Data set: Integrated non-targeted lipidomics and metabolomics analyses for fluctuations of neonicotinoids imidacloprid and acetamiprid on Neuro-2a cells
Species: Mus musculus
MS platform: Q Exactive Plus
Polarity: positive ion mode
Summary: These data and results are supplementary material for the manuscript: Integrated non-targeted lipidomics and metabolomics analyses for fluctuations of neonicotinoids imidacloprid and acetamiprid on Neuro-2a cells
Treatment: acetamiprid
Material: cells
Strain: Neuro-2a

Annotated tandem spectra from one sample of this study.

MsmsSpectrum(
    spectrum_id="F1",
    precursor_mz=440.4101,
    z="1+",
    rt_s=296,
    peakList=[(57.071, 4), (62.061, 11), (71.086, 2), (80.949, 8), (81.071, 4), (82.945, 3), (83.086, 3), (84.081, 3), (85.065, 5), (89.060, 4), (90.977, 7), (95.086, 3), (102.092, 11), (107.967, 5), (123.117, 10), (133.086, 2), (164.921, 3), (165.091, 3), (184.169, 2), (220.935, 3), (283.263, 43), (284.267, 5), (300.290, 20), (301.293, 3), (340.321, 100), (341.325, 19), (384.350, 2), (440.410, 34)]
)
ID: Likely formula C27H53NO3 ([M+H]+, ion C27H54NO3+).
Candidates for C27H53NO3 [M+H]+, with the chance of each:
- CCCCCCCCCCCCCCCC(=O)OCCN1C(C)(C)CC(O)CC1(C)C (in silico): 20%
- other: 80%
Peak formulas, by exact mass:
- 440.410: C27H54NO3+ (precursor)
- 340.321: C21H42NO2+ (loss of C6H12O)
- 300.290: C18H38NO2+ (loss of C9H16O)
- 283.263: C18H35O2+ (loss of C9H19NO)
- 102.092: C5H12NO+
- 85.065: C5H9O+
- 81.071: C6H9+
- 62.061: C2H8NO+
- 57.071: C4H9+

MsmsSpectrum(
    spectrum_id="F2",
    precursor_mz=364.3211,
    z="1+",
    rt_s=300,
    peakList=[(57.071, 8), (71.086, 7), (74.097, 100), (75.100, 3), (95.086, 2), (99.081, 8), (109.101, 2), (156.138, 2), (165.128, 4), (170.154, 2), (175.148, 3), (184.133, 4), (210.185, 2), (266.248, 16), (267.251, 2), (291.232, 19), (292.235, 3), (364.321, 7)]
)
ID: Likely formula C23H41NO2 ([M+H]+, ion C23H42NO2+). Likely class: Fatty Acyls.
Peak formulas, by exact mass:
- 364.321: C23H42NO2+ (precursor)
- 291.232: C19H31O2+ (loss of C4H11N)
- 266.248: C17H32NO+ (loss of C6H10O)
- 184.133: C10H18NO2+ (loss of C13H24)
- 99.081: C6H11O+
- 74.097: C4H12N+
- 71.086: C5H11+
- 57.071: C4H9+

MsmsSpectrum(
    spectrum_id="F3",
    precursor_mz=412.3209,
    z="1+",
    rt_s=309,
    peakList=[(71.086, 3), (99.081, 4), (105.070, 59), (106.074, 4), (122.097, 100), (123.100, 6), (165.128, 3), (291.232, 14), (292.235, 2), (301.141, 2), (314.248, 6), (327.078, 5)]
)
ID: Ion formula C27H42NO2+; adduct and structure open.
Peak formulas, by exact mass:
- 314.248: C21H32NO+ (loss of C6H10O)
- 291.232: C19H31O2+ (loss of C8H11N)
- 122.097: C8H12N+
- 105.070: C8H9+
- 99.081: C6H11O+

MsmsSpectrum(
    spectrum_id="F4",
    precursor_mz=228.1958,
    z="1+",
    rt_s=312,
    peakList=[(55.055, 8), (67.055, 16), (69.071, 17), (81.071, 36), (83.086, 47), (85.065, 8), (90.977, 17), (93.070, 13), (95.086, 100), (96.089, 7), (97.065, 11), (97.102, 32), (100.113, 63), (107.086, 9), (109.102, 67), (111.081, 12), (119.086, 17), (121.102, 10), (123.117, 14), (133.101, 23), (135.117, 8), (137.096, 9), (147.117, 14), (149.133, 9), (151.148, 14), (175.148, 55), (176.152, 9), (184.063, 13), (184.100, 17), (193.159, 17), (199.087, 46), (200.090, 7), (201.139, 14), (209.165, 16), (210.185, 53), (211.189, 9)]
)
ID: Ion formula C13H26NO2+; adduct and structure open. Likely class: Fatty Acyls.
Peak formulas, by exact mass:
- 210.185: C13H24NO+ (loss of H2O)
- 193.159: C13H21O+ (loss of H2O + NH3)
- 175.148: C13H19+ (loss of 2 H2O + NH3)
- 151.148: C11H19+ (loss of C2H7NO2)
- 149.133: C11H17+ (loss of C2H9NO2)
- 147.117: C11H15+ (loss of C2H11NO2)
- 135.117: C10H15+ (loss of C3H11NO2)
- 133.101: C10H13+ (loss of C3H13NO2)
- 121.102: C9H13+ (loss of C4H13NO2)
- 119.086: C9H11+ (loss of C4H15NO2)
- 111.081: C7H11O+ (loss of C6H15NO)
- 109.102: C8H13+ (loss of C5H13NO2)
- 107.086: C8H11+ (loss of C5H15NO2)
- 100.113: C6H14N+ (loss of C7H12O2)
- 97.102: C7H13+ (loss of C6H13NO2)
- 97.065: C6H9O+ (loss of C7H17NO)
- 95.086: C7H11+ (loss of C6H15NO2)
- 93.070: C7H9+ (loss of C6H17NO2)
- 85.065: C5H9O+ (loss of C8H17NO)
- 83.086: C6H11+ (loss of C7H15NO2)
- 81.071: C6H9+ (loss of C7H17NO2)
- 69.071: C5H9+ (loss of C8H17NO2)
- 67.055: C5H7+ (loss of C8H19NO2)
- 55.055: C4H7+ (loss of C9H19NO2)

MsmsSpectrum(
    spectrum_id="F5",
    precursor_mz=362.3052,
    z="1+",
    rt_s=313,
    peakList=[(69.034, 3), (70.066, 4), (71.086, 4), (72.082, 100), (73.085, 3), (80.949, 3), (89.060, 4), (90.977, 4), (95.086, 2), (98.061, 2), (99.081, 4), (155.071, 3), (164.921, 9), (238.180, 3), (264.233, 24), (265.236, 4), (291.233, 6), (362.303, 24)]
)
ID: Ion formula C23H40NO2+; adduct and structure open. Likely class: Pyrrolidines.
Peak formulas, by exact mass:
- 362.303: C23H40NO2+ (precursor)
- 291.233: C19H31O2+ (loss of C4H9N)
- 264.233: C17H30NO+ (loss of C6H10O)
- 72.082: C4H10N+
- 71.086: C5H11+

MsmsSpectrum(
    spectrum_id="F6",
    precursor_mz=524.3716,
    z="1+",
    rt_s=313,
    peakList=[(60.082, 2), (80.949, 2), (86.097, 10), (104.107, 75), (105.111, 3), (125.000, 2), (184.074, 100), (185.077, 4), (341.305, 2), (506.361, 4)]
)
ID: Level 3: LPC 18:0 | C26H54NO7P | [M+H]+.
Peak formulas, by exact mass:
- 184.074: C5H15NO4P+
- 104.107: C5H14NO+
- 86.097: C5H12N+

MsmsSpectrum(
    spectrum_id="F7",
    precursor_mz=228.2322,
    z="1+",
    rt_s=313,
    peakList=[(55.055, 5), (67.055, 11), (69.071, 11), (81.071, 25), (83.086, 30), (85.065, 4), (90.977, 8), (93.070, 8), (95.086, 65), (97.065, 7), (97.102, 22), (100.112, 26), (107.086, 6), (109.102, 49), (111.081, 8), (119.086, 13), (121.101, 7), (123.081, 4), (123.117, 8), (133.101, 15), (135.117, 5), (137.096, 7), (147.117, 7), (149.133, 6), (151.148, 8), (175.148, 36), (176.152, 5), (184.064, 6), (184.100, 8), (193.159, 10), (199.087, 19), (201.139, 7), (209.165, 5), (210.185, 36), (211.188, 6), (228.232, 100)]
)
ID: Likely formula C14H29NO ([M+H]+, ion C14H30NO+).
Candidates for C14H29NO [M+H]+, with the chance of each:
- 2-aminotetradec-3-en-1-ol, CCCCCCCCCCC=CC(N)CO: 27%
- other: 73%
Peak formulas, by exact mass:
- 228.232: C14H30NO+ (precursor)
- 151.148: C11H19+ (loss of C3H11NO)
- 121.101: C9H13+ (loss of C5H17NO)
- 111.081: C7H11O+ (loss of C7H19N)
- 109.102: C8H13+ (loss of C6H17NO)
- 107.086: C8H11+ (loss of C6H19NO)
- 100.112: C6H14N+ (loss of C8H16O)
- 97.102: C7H13+ (loss of C7H17NO)
- 97.065: C6H9O+ (loss of C8H21N)
- 95.086: C7H11+ (loss of C7H19NO)
- 93.070: C7H9+ (loss of C7H21NO)
- 85.065: C5H9O+ (loss of C9H21N)
- 83.086: C6H11+ (loss of C8H19NO)
- 81.071: C6H9+ (loss of C8H21NO)
- 69.071: C5H9+ (loss of C9H21NO)
- 67.055: C5H7+ (loss of C9H23NO)
- 55.055: C4H7+ (loss of C10H23NO)

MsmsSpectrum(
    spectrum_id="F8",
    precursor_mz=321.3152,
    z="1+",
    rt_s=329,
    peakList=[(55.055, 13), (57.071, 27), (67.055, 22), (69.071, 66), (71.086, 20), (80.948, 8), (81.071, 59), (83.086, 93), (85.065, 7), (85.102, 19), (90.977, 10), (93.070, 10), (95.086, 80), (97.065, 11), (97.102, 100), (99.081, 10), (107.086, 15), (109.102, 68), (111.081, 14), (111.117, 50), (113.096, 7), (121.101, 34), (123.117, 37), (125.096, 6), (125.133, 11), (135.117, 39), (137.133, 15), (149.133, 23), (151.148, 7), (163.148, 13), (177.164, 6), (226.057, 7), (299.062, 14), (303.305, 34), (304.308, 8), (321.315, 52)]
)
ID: Ion formula C22H41O+; adduct and structure open. Likely class: Fatty Acyls.
Peak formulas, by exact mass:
- 321.315: C22H41O+ (precursor)
- 303.305: C22H39+ (loss of H2O)
- 177.164: C13H21+ (loss of C9H20O)
- 163.148: C12H19+ (loss of C10H22O)
- 151.148: C11H19+ (loss of C11H22O)
- 149.133: C11H17+ (loss of C11H24O)
- 137.133: C10H17+ (loss of C12H24O)
- 135.117: C10H15+ (loss of C12H26O)
- 125.133: C9H17+ (loss of C13H24O)
- 125.096: C8H13O+ (loss of C14H28)
- 121.101: C9H13+
- 113.096: C7H13O+
- 111.117: C8H15+
- 111.081: C7H11O+
- 109.102: C8H13+
- 107.086: C8H11+
- 99.081: C6H11O+
- 97.102: C7H13+
- 97.065: C6H9O+
- 95.086: C7H11+
- 93.070: C7H9+
- 85.102: C6H13+
- 85.065: C5H9O+
- 83.086: C6H11+
- 81.071: C6H9+
- 71.086: C5H11+
- 69.071: C5H9+
- 67.055: C5H7+
- 57.071: C4H9+
- 55.055: C4H7+

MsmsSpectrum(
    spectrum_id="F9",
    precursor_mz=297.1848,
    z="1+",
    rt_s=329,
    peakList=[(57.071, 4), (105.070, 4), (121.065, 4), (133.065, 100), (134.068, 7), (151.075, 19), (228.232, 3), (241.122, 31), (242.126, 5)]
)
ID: Ion formula C20H25O2+; adduct and structure open.
Peak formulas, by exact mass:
- 241.122: C16H17O2+ (loss of C4H8)
- 151.075: C9H11O2+ (loss of C11H14)
- 133.065: C9H9O+ (loss of C11H16O)
- 121.065: C8H9O+ (loss of C12H16O)

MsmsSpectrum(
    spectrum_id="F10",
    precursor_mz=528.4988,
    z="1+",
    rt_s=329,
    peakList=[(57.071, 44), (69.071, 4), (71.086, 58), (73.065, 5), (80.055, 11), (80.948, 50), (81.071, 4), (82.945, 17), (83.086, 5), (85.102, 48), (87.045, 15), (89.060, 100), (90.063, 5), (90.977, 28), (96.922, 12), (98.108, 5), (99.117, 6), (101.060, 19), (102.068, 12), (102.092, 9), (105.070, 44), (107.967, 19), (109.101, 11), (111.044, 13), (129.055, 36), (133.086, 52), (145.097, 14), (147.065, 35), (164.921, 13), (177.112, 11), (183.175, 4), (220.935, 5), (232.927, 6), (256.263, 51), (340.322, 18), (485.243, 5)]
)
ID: Ion formula C32H66NO4+; adduct and structure open. Another ion of the same compound would help confirm this.
Peak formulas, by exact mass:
- 340.322: C21H42NO2+ (loss of C11H24O2)
- 256.263: C16H34NO+
- 183.175: C12H23O+
- 147.065: C6H11O4+
- 129.055: C6H9O3+
- 111.044: C6H7O2+
- 109.101: C8H13+
- 105.070: C8H9+
- 101.060: C5H9O2+
- 99.117: C7H15+
- 87.045: C4H7O2+
- 85.102: C6H13+
- 83.086: C6H11+
- 81.071: C6H9+
- 73.065: C4H9O+
- 71.086: C5H11+
- 69.071: C5H9+
- 57.071: C4H9+

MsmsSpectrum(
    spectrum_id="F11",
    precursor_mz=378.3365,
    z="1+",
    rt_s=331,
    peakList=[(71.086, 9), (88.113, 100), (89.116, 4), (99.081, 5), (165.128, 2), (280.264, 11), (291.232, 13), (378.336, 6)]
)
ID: Tentative composition C24H44NO2+. Likely class: Fatty Acyls.
Peak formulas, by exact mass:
- 378.336: C24H44NO2+ (precursor)
- 291.232: C19H31O2+ (loss of C5H13N)
- 280.264: C18H34NO+ (loss of C6H10O)
- 99.081: C6H11O+
- 88.113: C5H14N+
- 71.086: C5H11+

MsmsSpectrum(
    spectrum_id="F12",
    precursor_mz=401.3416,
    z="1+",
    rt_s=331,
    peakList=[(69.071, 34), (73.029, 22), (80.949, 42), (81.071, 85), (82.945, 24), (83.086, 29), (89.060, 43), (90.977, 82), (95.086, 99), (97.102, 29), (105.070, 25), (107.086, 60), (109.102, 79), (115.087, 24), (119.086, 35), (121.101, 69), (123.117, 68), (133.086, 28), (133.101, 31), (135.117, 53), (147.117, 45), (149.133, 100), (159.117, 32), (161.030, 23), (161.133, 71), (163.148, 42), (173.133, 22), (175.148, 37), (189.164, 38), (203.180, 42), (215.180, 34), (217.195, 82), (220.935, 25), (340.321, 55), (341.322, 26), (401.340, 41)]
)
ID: Ion formula C27H45O2+; adduct and structure open.
Candidates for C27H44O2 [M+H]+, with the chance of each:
- CC(=O)OC1CCC2(C)C3=C(CCC2C1(C)C)C1(C)CCC(C(C)C)C1(C)CC3: 6%
- CC(=O)OCC=C(C)CCC=C(C)CCC=C(C)CCC=C(C)CCC=C(C)C: 5%
- other: 89%
Peak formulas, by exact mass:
- 401.340: C27H45O2+ (precursor)
- 217.195: C16H25+ (loss of C11H20O2)
- 215.180: C16H23+ (loss of C11H22O2)
- 203.180: C15H23+ (loss of C12H22O2)
- 189.164: C14H21+
- 175.148: C13H19+
- 173.133: C13H17+
- 163.148: C12H19+
- 161.133: C12H17+
- 159.117: C12H15+
- 149.133: C11H17+
- 147.117: C11H15+
- 135.117: C10H15+
- 133.101: C10H13+
- 121.101: C9H13+
- 119.086: C9H11+
- 109.102: C8H13+
- 107.086: C8H11+
- 105.070: C8H9+
- 97.102: C7H13+
- 95.086: C7H11+
- 83.086: C6H11+
- 81.071: C6H9+
- 73.029: C3H5O2+
- 69.071: C5H9+
